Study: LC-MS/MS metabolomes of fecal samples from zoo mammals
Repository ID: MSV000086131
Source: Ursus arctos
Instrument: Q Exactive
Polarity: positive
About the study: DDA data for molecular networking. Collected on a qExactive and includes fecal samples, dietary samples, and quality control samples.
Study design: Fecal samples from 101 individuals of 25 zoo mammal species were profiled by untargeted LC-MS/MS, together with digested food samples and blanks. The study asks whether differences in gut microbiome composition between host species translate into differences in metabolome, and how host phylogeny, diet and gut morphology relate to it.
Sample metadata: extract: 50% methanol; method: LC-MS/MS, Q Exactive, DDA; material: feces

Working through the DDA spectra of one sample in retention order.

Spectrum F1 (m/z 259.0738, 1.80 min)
146.0270 (999, C5H8NO2S+), 213.0694 (189, C9H13N2O2S+ loss of CH2O2), 100.0215 (169, C4H6NS+), 259.0758 (99, C10H15N2O4S+ precursor), 149.0122 (48)
Assignment: Ion formula probably C10H15N2O4S+. Estimated probability 0.78.

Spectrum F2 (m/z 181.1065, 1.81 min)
89.0596 (999, C4H9O2+ loss of C3H8O3), 71.0492 (871, C4H7O+), 59.0494 (516, C3H7O+), 57.0338 (472, C3H5O+), 75.0441 (316, C3H7O2+), 87.0439 (114, C4H7O2+ loss of C3H10O3), 131.0703 (95, C6H11O3+ loss of CH6O2), 107.0700 (79, C4H11O3+ loss of C3H6O2), 93.0547 (56, C3H9O3+ loss of C4H8O2), 181.1068 (42, C7H17O5+ precursor), 83.0492 (41, C5H7O+ loss of C2H10O4)
Assignment: Ion C7H17O5+, likely [M+H]+ of C7H16O5; structure open. Class: Glycerolipids. Estimated probability 0.99.
Ranked candidates for C7H16O5 [M+H]+: 16% 3-(2-hydroxy-3-methoxypropoxy)propane-1,2-diol, COCC(O)COCC(O)CO; 12% 3-[(2S)-3-hydroxy-2-methoxypropoxy]propane-1,2-diol, COC(CO)COCC(O)CO; 5% COCC(CO)OC(CO)CO (in silico); 4% 2-(2-hydroxy-3-methoxypropoxy)propane-1,3-diol, COCC(O)COC(CO)CO; 63% none of these

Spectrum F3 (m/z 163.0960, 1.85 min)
89.0596 (999, C4H9O2+ loss of C3H6O2), 71.0492 (787, C4H7O+ loss of C3H8O3), 57.0338 (659, C3H5O+), 75.0441 (441, C3H7O2+ loss of C4H8O2), 131.0702 (380, C6H11O3+ loss of CH4O), 59.0494 (318, C3H7O+), 87.0440 (208, C4H7O2+ loss of C3H8O2), 163.0964 (110, C7H15O4+ precursor), 73.0648 (83, C4H9O+ loss of C3H6O3), 105.0334 (83), 145.0075 (58), 83.0492 (58, C5H7O+ loss of C2H8O3), 121.9579 (54), 85.0648 (51)
Assignment: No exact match. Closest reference: Ethylene glycol diglycidyl ether, C(COCC1CO1)OCC1CO1 ([M+H]+ 175.0965), shifted by -12.0000 (-C). Ion C7H15O4+, neutral C7H14O4. Treat the relationship as a lead only.

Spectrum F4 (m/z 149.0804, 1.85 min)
57.0338 (999, C3H5O+ loss of C3H8O3), 75.0441 (809, C3H7O2+ loss of C3H6O2), 87.0440 (246, C4H7O2+ loss of C2H6O2), 131.0702 (141, C6H11O3+ loss of H2O), 111.0472 (124), 149.0809 (122, C6H13O4+ precursor), 119.0700 (73, C5H11O3+ loss of CH2O), 101.0597 (69, C5H9O2+ loss of CH4O2), 59.0495 (68, C3H7O+ loss of C3H6O3), 112.0462 (47), 83.0492 (43, C5H7O+ loss of CH6O3), 97.0075 (43), 104.0393 (41)
Assignment: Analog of Ethylene glycol diglycidyl ether (C(COCC1CO1)OCC1CO1); mass difference -26.0157, -C2H2. Formula C6H12O4, [M+H]+. The formula is firmer than the structure.

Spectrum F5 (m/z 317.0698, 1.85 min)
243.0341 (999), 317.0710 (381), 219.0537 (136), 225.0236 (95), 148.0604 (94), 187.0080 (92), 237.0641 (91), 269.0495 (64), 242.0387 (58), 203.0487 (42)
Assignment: Unknown.

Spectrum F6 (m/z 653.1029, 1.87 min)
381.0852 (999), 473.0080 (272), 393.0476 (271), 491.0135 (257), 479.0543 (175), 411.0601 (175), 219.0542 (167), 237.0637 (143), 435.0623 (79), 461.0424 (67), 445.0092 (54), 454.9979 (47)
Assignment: No confident match or formula.

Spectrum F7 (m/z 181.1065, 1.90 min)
89.0597 (999, C4H9O2+ loss of C3H8O3), 71.0492 (871, C4H7O+), 57.0338 (459, C3H5O+), 59.0494 (377, C3H7O+), 75.0440 (327, C3H7O2+), 87.0441 (141, C4H7O2+ loss of C3H10O3), 131.0705 (92, C6H11O3+ loss of CH6O2), 107.0703 (52, C4H11O3+ loss of C3H6O2), 93.0546 (46, C3H9O3+ loss of C4H8O2)
Assignment: Composition C7H17O5+; not identified further. Class: Glycerolipids. Estimated probability 1.00.

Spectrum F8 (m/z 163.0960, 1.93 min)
89.0596 (999, C4H9O2+ loss of C3H6O2), 71.0492 (794, C4H7O+ loss of C3H8O3), 57.0338 (640, C3H5O+), 75.0441 (505, C3H7O2+ loss of C4H8O2), 131.0702 (394, C6H11O3+ loss of CH4O), 59.0494 (273, C3H7O+), 87.0441 (217, C4H7O2+ loss of C3H8O2), 105.0334 (205), 121.9578 (144), 145.0075 (120), 163.0962 (117, C7H15O4+ precursor), 73.0648 (75, C4H9O+ loss of C3H6O3), 83.0491 (61, C5H7O+ loss of C2H8O3), 151.0183 (57), 85.0648 (53), 97.0076 (45)
Assignment: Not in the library, but it fragments like Ethylene glycol diglycidyl ether (C(COCC1CO1)OCC1CO1) offset by -12.0000 = -C. So [M+H]+ of C7H14O4. The formula is firmer than the structure.

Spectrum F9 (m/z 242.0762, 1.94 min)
174.0397 (999, C6H8NO5+ loss of C3H4N2), 156.0291 (426, C6H6NO4+ loss of C3H6N2O), 69.0448 (368, C3H5N2+), 88.0393 (326, C3H6NO2+), 130.0498 (134, C5H8NO3+), 156.0769 (124, C6H10N3O2+ loss of C3H2O3), 128.0341 (123, C5H6NO3+), 110.0712 (71, C5H8N3+), 224.0663 (69, C9H10N3O4+ loss of H2O)
Assignment: Ion C9H12N3O5+, likely [M+H]+ of C9H11N3O5; structure open. Class: Carboxylic acids and derivatives. Estimated probability 0.84.

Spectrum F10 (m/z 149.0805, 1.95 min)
57.0338 (999, C3H5O+ loss of C3H8O3), 75.0441 (801, C3H7O2+ loss of C3H6O2), 87.0441 (243, C4H7O2+ loss of C2H6O2), 131.0703 (190, C6H11O3+ loss of H2O), 111.0472 (147), 149.0811 (145, C6H13O4+ precursor), 59.0495 (89, C3H7O+ loss of C3H6O3), 97.0078 (72), 101.0597 (62, C5H9O2+ loss of CH4O2), 112.0458 (60), 131.0017 (55), 119.0702 (54, C5H11O3+ loss of CH2O), 83.0493 (43, C5H7O+ loss of CH6O3), 95.0340 (40, C2H7O4+ loss of C4H6)
Assignment: Composition C6H13O4+; not identified further. Estimated probability 1.00.

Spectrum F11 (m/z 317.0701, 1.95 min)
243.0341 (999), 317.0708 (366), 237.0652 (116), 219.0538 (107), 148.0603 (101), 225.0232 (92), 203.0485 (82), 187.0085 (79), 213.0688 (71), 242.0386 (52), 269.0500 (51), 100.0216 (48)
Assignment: No confident match or formula.

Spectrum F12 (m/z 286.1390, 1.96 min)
112.0757 (999, C6H10NO+), 140.0706 (600, C7H10NO2+), 70.0652 (223, C4H8N+), 164.9846 (86), 244.9519 (73), 124.0395 (67, C6H6NO2+), 157.0972 (61, C7H13N2O2+)
Assignment: Ion C12H20N3O5+, likely [M+H]+ of C12H19N3O5; structure open. Class: Carboxylic acids and derivatives. Estimated probability 0.99.
Ranked candidates for C12H19N3O5 [M+H]+: 15% CC(=O)N1CCCC1C(=O)NC(CCC(N)=O)C(=O)O (in silico); 85% none of these

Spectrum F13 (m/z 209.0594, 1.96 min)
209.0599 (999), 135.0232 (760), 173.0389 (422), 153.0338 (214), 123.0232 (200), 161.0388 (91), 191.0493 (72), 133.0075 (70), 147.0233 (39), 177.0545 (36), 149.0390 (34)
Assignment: The ion is best explained as C14H9O2+.

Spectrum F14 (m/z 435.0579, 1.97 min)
163.0389 (999, C9H7O3+), 242.9957 (899, C9H7O6S+), 199.0059 (440, C8H7O4S+), 224.9850 (284, C9H5O5S+), 200.9850 (210, C7H5O5S+), 111.0441 (70, C6H7O2+), 157.0499 (60, C7H9O4+), 129.0546 (51, C6H9O3+), 147.0654 (51, C6H11O4+), 161.0244 (47)
Assignment: Ion C16H19O12S+, likely [M+H]+ of C16H18O12S; structure open. Class: Organooxygen compounds. Estimated probability 0.96.

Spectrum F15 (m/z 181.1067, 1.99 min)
89.0597 (999, C4H9O2+ loss of C3H8O3), 71.0492 (804, C4H7O+), 57.0338 (492, C3H5O+), 59.0494 (450, C3H7O+), 75.0441 (355, C3H7O2+), 163.0179 (299), 139.9237 (149), 131.0704 (99, C6H11O3+ loss of CH6O2), 87.0443 (98, C4H7O2+ loss of C3H10O3), 145.0077 (92), 111.9684 (78), 107.0702 (66, C4H11O3+ loss of C3H6O2), 93.0545 (57, C3H9O3+ loss of C4H8O2)
Assignment: Ion C7H17O5+, likely [M+H]+ of C7H16O5; structure open. Class: Glycerolipids. Estimated probability 1.00.
Ranked candidates for C7H16O5 [M+H]+: 16% 3-(2-hydroxy-3-methoxypropoxy)propane-1,2-diol, COCC(O)COCC(O)CO; 12% 3-[(2S)-3-hydroxy-2-methoxypropoxy]propane-1,2-diol, COC(CO)COCC(O)CO; 5% COCC(CO)OC(CO)CO (in silico); 4% 2-(2-hydroxy-3-methoxypropoxy)propane-1,3-diol, COCC(O)COC(CO)CO; 63% none of these

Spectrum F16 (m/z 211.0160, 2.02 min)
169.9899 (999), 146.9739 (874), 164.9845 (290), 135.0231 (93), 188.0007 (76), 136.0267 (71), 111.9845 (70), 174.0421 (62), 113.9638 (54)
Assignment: No confident match or formula.

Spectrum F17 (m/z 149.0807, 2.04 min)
57.0338 (999, C3H5O+ loss of C3H8O3), 75.0441 (889, C3H7O2+ loss of C3H6O2), 87.0441 (314, C4H7O2+ loss of C2H6O2), 131.0703 (211, C6H11O3+ loss of H2O), 149.0812 (184, C6H13O4+ precursor), 97.0076 (108), 131.0018 (104), 59.0494 (104, C3H7O+ loss of C3H6O3), 119.0704 (91, C5H11O3+ loss of CH2O), 130.0079 (90), 101.0598 (82, C5H9O2+ loss of CH4O2), 131.9298 (66), 120.0232 (60), 90.9031 (59), 130.9667 (50), 83.0491 (43, C5H7O+ loss of CH6O3), 89.9399 (42)
Assignment: Composition C6H13O4+; not identified further. Estimated probability 0.99.

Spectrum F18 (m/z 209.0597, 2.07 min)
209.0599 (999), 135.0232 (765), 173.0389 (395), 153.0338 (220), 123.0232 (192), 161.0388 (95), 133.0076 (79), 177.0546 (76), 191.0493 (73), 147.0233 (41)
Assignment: Unknown.

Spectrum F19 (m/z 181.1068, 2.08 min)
89.0597 (999, C4H9O2+ loss of C3H8O3), 71.0492 (807, C4H7O+), 163.0182 (551), 59.0494 (472, C3H7O+), 57.0338 (466, C3H5O+), 75.0441 (374, C3H7O2+), 139.0390 (321), 139.9240 (235), 145.0075 (175), 87.0442 (117, C4H7O2+ loss of C3H10O3), 157.9348 (110), 107.0701 (97, C4H11O3+ loss of C3H6O2), 111.9685 (93), 149.0232 (92), 153.0547 (77), 131.0704 (76, C6H11O3+ loss of CH6O2), 93.0547 (71, C3H9O3+ loss of C4H8O2), 135.0323 (71), 111.0444 (64, C6H7O2+ loss of CH10O3), 158.0478 (64), 140.0414 (62), 56.9652 (60), 116.9720 (59), 121.0648 (54), 139.9630 (46)
Assignment: Ion C7H17O5+, likely [M+H]+ of C7H16O5; structure open. Class: Glycerolipids. Estimated probability 0.97.
Ranked candidates for C7H16O5 [M+H]+: 16% 3-(2-hydroxy-3-methoxypropoxy)propane-1,2-diol, COCC(O)COCC(O)CO; 12% 3-[(2S)-3-hydroxy-2-methoxypropoxy]propane-1,2-diol, COC(CO)COCC(O)CO; 5% COCC(CO)OC(CO)CO (in silico); 4% 2-(2-hydroxy-3-methoxypropoxy)propane-1,3-diol, COCC(O)COC(CO)CO; 63% none of these

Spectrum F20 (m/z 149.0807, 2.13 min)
57.0338 (999, C3H5O+ loss of C3H8O3), 75.0441 (813, C3H7O2+ loss of C3H6O2), 87.0441 (295, C4H7O2+ loss of C2H6O2), 131.0703 (195, C6H11O3+ loss of H2O), 149.0810 (151, C6H13O4+ precursor), 97.0077 (106), 59.0494 (103, C3H7O+ loss of C3H6O3), 119.0706 (96, C5H11O3+ loss of CH2O), 101.0597 (77, C5H9O2+ loss of CH4O2), 90.9032 (68), 130.0081 (62), 131.9298 (50), 131.0016 (49), 120.0235 (48), 85.0648 (44, C5H9O+ loss of CH2O2 + H2O), 84.0444 (43), 112.9908 (43), 130.9664 (43), 121.0283 (41), 56.9651 (40)
Assignment: Composition C6H13O4+; not identified further. Estimated probability 0.99.

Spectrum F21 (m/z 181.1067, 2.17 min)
89.0597 (999, C4H9O2+ loss of C3H8O3), 71.0492 (836, C4H7O+), 163.0181 (559), 57.0338 (534, C3H5O+), 59.0494 (462, C3H7O+), 75.0441 (363, C3H7O2+), 163.0390 (340), 139.9240 (297), 145.0076 (180), 111.9682 (151), 87.0440 (122, C4H7O2+ loss of C3H10O3), 56.9651 (118), 157.9346 (101), 131.0701 (99, C6H11O3+ loss of CH6O2), 158.0479 (91), 153.0546 (91), 97.9912 (87), 107.0702 (83, C4H11O3+ loss of C3H6O2), 116.9721 (79), 139.0386 (67), 135.0442 (61), 139.9635 (56), 129.9789 (55), 149.0235 (52), 93.0548 (51, C3H9O3+ loss of C4H8O2), 83.0492 (50, C5H7O+ loss of C2H10O4), 135.0320 (50), 151.0184 (48)
Assignment: Ion C7H17O5+, likely [M+H]+ of C7H16O5; structure open. Class: Glycerolipids. Estimated probability 0.97.
Ranked candidates for C7H16O5 [M+H]+: 16% 3-(2-hydroxy-3-methoxypropoxy)propane-1,2-diol, COCC(O)COCC(O)CO; 12% 3-[(2S)-3-hydroxy-2-methoxypropoxy]propane-1,2-diol, COC(CO)COCC(O)CO; 5% COCC(CO)OC(CO)CO (in silico); 4% 2-(2-hydroxy-3-methoxypropoxy)propane-1,3-diol, COCC(O)COC(CO)CO; 63% none of these

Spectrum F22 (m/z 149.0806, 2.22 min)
57.0338 (999, C3H5O+ loss of C3H8O3), 75.0441 (824, C3H7O2+ loss of C3H6O2), 87.0441 (297, C4H7O2+ loss of C2H6O2), 131.0702 (199, C6H11O3+ loss of H2O), 149.0811 (173, C6H13O4+ precursor), 97.0076 (159), 59.0494 (105, C3H7O+ loss of C3H6O3), 130.0079 (100), 119.0702 (83, C5H11O3+ loss of CH2O), 101.0597 (68, C5H9O2+ loss of CH4O2), 120.0235 (62), 130.9666 (52), 84.0445 (49), 121.0646 (47), 131.0014 (47), 83.0492 (46, C5H7O+ loss of CH6O3), 121.0283 (44), 88.0757 (43), 105.9628 (41), 56.9651 (41)
Assignment: Composition C6H13O4+; not identified further. Estimated probability 0.99.
